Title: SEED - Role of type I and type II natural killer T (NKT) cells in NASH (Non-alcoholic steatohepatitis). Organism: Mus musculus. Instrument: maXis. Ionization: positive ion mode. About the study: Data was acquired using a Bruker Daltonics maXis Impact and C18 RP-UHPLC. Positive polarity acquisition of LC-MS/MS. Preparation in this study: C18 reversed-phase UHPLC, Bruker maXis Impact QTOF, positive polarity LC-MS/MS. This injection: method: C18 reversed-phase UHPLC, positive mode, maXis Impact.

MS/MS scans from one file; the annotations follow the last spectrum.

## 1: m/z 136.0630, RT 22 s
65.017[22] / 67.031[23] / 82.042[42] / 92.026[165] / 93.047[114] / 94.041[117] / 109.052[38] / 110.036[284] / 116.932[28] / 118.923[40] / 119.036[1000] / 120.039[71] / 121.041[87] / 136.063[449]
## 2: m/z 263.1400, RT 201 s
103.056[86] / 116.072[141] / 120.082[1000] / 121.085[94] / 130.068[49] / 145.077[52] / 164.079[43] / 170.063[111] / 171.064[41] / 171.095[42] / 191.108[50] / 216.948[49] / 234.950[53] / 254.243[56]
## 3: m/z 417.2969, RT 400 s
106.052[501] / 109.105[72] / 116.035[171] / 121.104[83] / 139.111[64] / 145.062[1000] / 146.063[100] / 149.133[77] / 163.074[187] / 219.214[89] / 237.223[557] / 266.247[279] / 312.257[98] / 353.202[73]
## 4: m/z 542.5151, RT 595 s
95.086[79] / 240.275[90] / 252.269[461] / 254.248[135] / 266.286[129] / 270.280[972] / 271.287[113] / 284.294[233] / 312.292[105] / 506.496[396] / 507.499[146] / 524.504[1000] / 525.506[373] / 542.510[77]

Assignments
1 (136.0630): The ion is C5H6N5+.
Annotated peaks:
92.026 C4H2N3+
94.041 C4H4N3+
119.036 C5H3N4+
136.063 precursor
2 (263.1400): C14H19N2O3+; most likely C14H18N2O3 as [M+H]+. No structure assigned.
Annotated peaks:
103.056 C8H7+
116.072 C5H10NO2+
120.082 C8H10N+
145.077 C9H9N2+
191.108 C12H15O2+
3 (417.2969): C21H41N2O6+; most likely C21H40N2O6 as [M+H]+. No structure assigned.
Annotated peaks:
106.052 C3H8NO3+
116.035 C4H6NO3+
145.062 C5H9N2O3+
149.133 C11H17+
163.074 C5H11N2O4+
237.223 C16H29O+
312.257 C18H34NO3+
Ranked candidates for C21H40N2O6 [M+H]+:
CCCCCCCCCCCCCC(O)CC(=O)NCC(=O)NC(CO)C(=O)O (in silico) 0.18
CC(C)CCCCCCCCCCC(O)CC(=O)NCC(=O)NC(CO)C(=O)O (in silico) 0.04
other 0.78
4 (542.5151): C33H68NO4+; most likely C33H67NO4 as [M+H]+. No structure assigned. Class: Sphingolipids.
Annotated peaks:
95.086 C7H11+
252.269 C17H34N+
266.286 C18H36N+
270.280 C17H36NO+
312.292 C19H38NO2+
506.496 C33H64NO2+
524.504 C33H66NO3+
